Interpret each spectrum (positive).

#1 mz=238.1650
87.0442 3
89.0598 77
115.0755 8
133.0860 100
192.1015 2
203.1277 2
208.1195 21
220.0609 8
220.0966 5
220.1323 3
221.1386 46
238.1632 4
Composition C10H24NO5+; not identified further. Retention time: 3.1 min.
Peak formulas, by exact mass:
89.0598 = C4H9O2+
115.0755 = C6H11O2+
133.0860 = C6H13O3+
221.1386 = C10H21O5+
238.1632 = precursor

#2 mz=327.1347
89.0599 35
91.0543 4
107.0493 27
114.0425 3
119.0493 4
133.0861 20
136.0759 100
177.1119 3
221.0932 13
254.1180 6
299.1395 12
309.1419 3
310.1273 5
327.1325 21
Likely formula C18H18N2O4 ([M+H]+, ion C18H19N2O4+). Retention time: 3.3 min.
Ranked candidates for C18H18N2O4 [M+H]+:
50% O=C1NC(Cc2ccc(O)cc2)C(=O)NC1Cc1ccc(O)cc1
50% other
Peak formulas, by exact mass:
107.0493 = C7H7O+
119.0493 = C8H7O+
136.0759 = C8H10NO+
221.0932 = C11H13N2O3+
254.1180 = C16H16NO2+
299.1395 = C17H19N2O3+
327.1325 = precursor

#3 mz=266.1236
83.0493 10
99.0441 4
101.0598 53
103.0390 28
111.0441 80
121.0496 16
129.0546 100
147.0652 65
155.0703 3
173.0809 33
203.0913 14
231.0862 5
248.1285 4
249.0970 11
Composition C10H20NO7+; not identified further. Retention time: 3.6 min.
Peak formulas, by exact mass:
83.0493 = C5H7O+
99.0441 = C5H7O2+
101.0598 = C5H9O2+
103.0390 = C4H7O3+
111.0441 = C6H7O2+
121.0496 = C4H9O4+
129.0546 = C6H9O3+
147.0652 = C6H11O4+
173.0809 = C8H13O4+
203.0913 = C9H15O5+
231.0862 = C10H15O6+
249.0970 = C10H17O7+

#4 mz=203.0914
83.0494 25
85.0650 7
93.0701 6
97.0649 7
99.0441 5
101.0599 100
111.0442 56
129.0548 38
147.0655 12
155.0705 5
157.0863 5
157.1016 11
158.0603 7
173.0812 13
Composition C9H15O5+; not identified further. Retention time: 3.7 min.
Ranked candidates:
9% 6-(2,3-dihydroxypropoxy)-6-oxohexanoic acid, O=C(O)CCCCC(=O)OCC(O)CO as [M+H-H2O]+
3% 6-(oxiran-2-ylmethoxy)-6-oxohexanoic acid, O=C(O)CCCCC(=O)OCC1CO1 as [M+H]+
3% O=C1CCCCC(=O)OCC(O)CO1 as [M+H]+ (in silico)
85% other
Peak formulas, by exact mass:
83.0494 = C5H7O+
85.0650 = C5H9O+
93.0701 = C7H9+
97.0649 = C6H9O+
99.0441 = C5H7O2+
101.0599 = C5H9O2+
111.0442 = C6H7O2+
129.0548 = C6H9O3+
147.0655 = C6H11O4+
155.0705 = C8H11O3+
157.0863 = C8H13O3+
173.0812 = C8H13O4+

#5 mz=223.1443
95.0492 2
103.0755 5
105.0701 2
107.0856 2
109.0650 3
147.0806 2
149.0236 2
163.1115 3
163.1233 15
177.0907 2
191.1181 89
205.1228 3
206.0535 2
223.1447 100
Composition C12H19N2O2+; not identified further. Retention time: 3.8 min.
Peak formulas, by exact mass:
103.0755 = C5H11O2+
163.1233 = C10H15N2+
191.1181 = C11H15N2O+
223.1447 = precursor

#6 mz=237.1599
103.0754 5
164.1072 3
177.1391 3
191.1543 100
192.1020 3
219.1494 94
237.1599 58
Likely formula C13H20N2O2 ([M+H]+, ion C13H21N2O2+). Retention time: 3.9 min.
Peak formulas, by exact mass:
103.0754 = C5H11O2+
191.1543 = C12H19N2+
219.1494 = C13H19N2O+
237.1599 = precursor

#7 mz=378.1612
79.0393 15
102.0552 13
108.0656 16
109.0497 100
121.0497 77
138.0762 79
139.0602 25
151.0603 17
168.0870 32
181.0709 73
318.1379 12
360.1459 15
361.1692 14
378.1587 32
Level 4: C12H28NO12+. Retention time: 5.1 min.
Peak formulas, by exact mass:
79.0393 = C2H7O3+
109.0497 = C3H9O4+
121.0497 = C4H9O4+
139.0602 = C4H11O5+
151.0603 = C5H11O5+
168.0870 = C5H14NO5+
181.0709 = C6H13O6+
378.1587 = precursor

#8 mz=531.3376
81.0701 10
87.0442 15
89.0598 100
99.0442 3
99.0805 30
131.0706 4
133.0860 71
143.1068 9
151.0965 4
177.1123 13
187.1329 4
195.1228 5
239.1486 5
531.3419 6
Composition C24H51O12+; not identified further. Likely class: Organooxygen compounds. Retention time: 5.3 min.
Peak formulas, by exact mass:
81.0701 = C6H9+
87.0442 = C4H7O2+
89.0598 = C4H9O2+
99.0805 = C6H11O+
133.0860 = C6H13O3+
143.1068 = C8H15O2+
177.1123 = C8H17O4+
195.1228 = C8H19O5+
239.1486 = C10H23O6+
531.3419 = precursor

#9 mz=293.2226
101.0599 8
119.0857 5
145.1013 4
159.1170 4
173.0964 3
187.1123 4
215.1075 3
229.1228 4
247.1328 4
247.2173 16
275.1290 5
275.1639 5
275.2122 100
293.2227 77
Composition C17H29N2O2+; not identified further. Retention time: 6.6 min.
Peak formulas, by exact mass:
101.0599 = C5H9O2+
119.0857 = C9H11+
247.2173 = C16H27N2+
275.2122 = C17H27N2O+
293.2227 = precursor

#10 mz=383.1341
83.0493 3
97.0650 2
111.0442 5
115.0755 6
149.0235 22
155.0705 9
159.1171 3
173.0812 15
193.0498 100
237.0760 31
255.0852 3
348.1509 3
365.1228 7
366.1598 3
Composition C18H23O9+; not identified further. May be an in-source fragment. Retention time: 6.7 min.
Peak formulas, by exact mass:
111.0442 = C6H7O2+
115.0755 = C6H11O2+
149.0235 = C8H5O3+
155.0705 = C8H11O3+
173.0812 = C8H13O4+
193.0498 = C10H9O4+
237.0760 = C12H13O5+
365.1228 = C18H21O8+

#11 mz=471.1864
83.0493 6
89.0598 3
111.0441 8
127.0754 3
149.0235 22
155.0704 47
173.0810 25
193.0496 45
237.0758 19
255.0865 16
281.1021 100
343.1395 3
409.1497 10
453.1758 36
Best ion formula, uncertain: C22H31O11+. Retention time: 6.8 min.
Peak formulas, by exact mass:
83.0493 = C5H7O+
111.0441 = C6H7O2+
149.0235 = C8H5O3+
155.0704 = C8H11O3+
173.0810 = C8H13O4+
193.0496 = C10H9O4+
237.0758 = C12H13O5+
255.0865 = C12H15O6+
281.1021 = C14H17O6+
409.1497 = C20H25O9+
453.1758 = C22H29O10+

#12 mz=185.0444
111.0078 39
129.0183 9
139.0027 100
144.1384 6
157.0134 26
Composition C8H9O5+; not identified further. Retention time: 7.0 min.
Ranked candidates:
25% 3-ethoxycarbonylpent-2-enedioic acid, CCOC(=O)C(=CC(=O)O)CC(=O)O as [M+H-H2O]+
18% ethyl 2-(2,5-dioxofuran-3-yl)acetate, CCOC(=O)CC1=CC(=O)OC1=O as [M+H]+
13% Ethyl aconitate, CCOC(=O)C=C(CC(=O)O)C(=O)O as [M+H-H2O]+
4% ethyl (2E)-2-(4-hydroxy-5-oxofuran-2-ylidene)acetate, CCOC(=O)C=C1C=C(O)C(=O)O1 as [M+H]+
40% other
Peak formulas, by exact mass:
111.0078 = C5H3O3+
129.0183 = C5H5O4+
157.0134 = C6H5O5+

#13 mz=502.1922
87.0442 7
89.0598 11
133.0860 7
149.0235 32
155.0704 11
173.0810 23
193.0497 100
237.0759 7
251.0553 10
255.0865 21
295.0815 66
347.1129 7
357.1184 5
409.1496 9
Likely formula C22H28O12 ([M+NH4]+, ion C22H32NO12+). Likely class: Carboxylic acids and derivatives. Retention time: 7.1 min.
Peak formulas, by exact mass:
87.0442 = C4H7O2+
89.0598 = C4H9O2+
133.0860 = C6H13O3+
149.0235 = C8H5O3+
155.0704 = C8H11O3+
173.0810 = C8H13O4+
193.0497 = C10H9O4+
237.0759 = C12H13O5+
251.0553 = C12H11O6+
255.0865 = C12H15O6+
295.0815 = C14H15O7+
357.1184 = C16H21O9+
409.1496 = C20H25O9+

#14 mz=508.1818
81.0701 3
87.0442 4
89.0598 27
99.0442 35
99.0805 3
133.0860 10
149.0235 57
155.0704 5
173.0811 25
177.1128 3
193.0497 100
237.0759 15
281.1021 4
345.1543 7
Likely formula C24H26O11 ([M+NH4]+, ion C24H30NO11+). Retention time: 7.3 min.
Peak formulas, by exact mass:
89.0598 = C4H9O2+
99.0442 = C5H7O2+
133.0860 = C6H13O3+
149.0235 = C8H5O3+
155.0704 = C8H11O3+
173.0811 = C8H13O4+
193.0497 = C10H9O4+
237.0759 = C12H13O5+
281.1021 = C14H17O6+
345.1543 = C16H25O8+

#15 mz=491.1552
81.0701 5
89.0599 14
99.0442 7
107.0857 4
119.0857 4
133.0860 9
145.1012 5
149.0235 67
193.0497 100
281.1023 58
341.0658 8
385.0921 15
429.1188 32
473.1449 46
Composition C24H27O11+; not identified further. Retention time: 7.5 min.
Peak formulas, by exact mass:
81.0701 = C6H9+
89.0599 = C4H9O2+
99.0442 = C5H7O2+
107.0857 = C8H11+
119.0857 = C9H11+
133.0860 = C6H13O3+
145.1012 = C11H13+
149.0235 = C8H5O3+
193.0497 = C10H9O4+
281.1023 = C14H17O6+
341.0658 = C18H13O7+
385.0921 = C20H17O8+
429.1188 = C22H21O9+
473.1449 = C24H25O10+

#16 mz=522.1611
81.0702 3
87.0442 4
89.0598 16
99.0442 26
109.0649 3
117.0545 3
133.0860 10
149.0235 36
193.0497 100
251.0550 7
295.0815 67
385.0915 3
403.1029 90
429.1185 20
Likely formula C24H24O12 ([M+NH4]+, ion C24H28NO12+). Retention time: 7.7 min.
Peak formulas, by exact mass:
89.0598 = C4H9O2+
99.0442 = C5H7O2+
133.0860 = C6H13O3+
149.0235 = C8H5O3+
193.0497 = C10H9O4+
251.0550 = C12H11O6+
295.0815 = C14H15O7+
403.1029 = C20H19O9+
429.1185 = C22H21O9+

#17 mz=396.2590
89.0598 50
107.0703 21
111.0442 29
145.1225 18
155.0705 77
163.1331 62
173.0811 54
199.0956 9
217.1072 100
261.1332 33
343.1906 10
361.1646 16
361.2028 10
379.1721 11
Likely formula C18H34O8 ([M+NH4]+, ion C18H38NO8+). Retention time: 7.9 min.
Ranked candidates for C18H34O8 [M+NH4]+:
19% CCCCOCCOCCOC(=O)CCCCC(=O)OCCOCCO (in silico)
81% other
Peak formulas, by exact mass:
89.0598 = C4H9O2+
107.0703 = C4H11O3+
111.0442 = C6H7O2+
145.1225 = C8H17O2+
155.0705 = C8H11O3+
163.1331 = C8H19O3+
173.0811 = C8H13O4+
217.1072 = C10H17O5+

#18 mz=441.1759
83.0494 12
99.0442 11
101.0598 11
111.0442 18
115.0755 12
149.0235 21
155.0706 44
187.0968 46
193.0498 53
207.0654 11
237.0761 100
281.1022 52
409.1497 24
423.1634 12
Likely formula C21H28O10 ([M+H]+, ion C21H29O10+). Retention time: 8.1 min.
Peak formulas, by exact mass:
83.0494 = C5H7O+
99.0442 = C5H7O2+
101.0598 = C5H9O2+
111.0442 = C6H7O2+
115.0755 = C6H11O2+
149.0235 = C8H5O3+
155.0706 = C8H11O3+
187.0968 = C9H15O4+
193.0498 = C10H9O4+
207.0654 = C11H11O4+
237.0761 = C12H13O5+
281.1022 = C14H17O6+
409.1497 = C20H25O9+

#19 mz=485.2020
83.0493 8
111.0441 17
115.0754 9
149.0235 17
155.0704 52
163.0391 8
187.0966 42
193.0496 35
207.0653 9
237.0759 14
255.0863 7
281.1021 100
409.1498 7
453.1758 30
Likely formula C23H32O11 ([M+H]+, ion C23H33O11+). Retention time: 8.1 min.
Peak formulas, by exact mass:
83.0493 = C5H7O+
111.0441 = C6H7O2+
115.0754 = C6H11O2+
149.0235 = C8H5O3+
155.0704 = C8H11O3+
163.0391 = C9H7O3+
187.0966 = C9H15O4+
193.0496 = C10H9O4+
207.0653 = C11H11O4+
237.0759 = C12H13O5+
255.0863 = C12H15O6+
281.1021 = C14H17O6+
409.1498 = C20H25O9+
453.1758 = C22H29O10+

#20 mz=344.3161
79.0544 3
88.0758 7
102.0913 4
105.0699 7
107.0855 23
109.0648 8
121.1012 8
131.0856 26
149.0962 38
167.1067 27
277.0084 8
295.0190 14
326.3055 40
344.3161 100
Likely formula C20H41NO3 ([M+H]+, ion C20H42NO3+). Retention time: 8.1 min.
Peak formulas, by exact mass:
79.0544 = C6H7+
88.0758 = C4H10NO+
102.0913 = C5H12NO+
105.0699 = C8H9+
107.0855 = C8H11+
109.0648 = C7H9O+
121.1012 = C9H13+
131.0856 = C10H11+
149.0962 = C10H13O+
167.1067 = C10H15O2+
326.3055 = C20H40NO2+
344.3161 = precursor

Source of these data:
Source given for the study: environmental samples
MS platform: Q Exactive
Study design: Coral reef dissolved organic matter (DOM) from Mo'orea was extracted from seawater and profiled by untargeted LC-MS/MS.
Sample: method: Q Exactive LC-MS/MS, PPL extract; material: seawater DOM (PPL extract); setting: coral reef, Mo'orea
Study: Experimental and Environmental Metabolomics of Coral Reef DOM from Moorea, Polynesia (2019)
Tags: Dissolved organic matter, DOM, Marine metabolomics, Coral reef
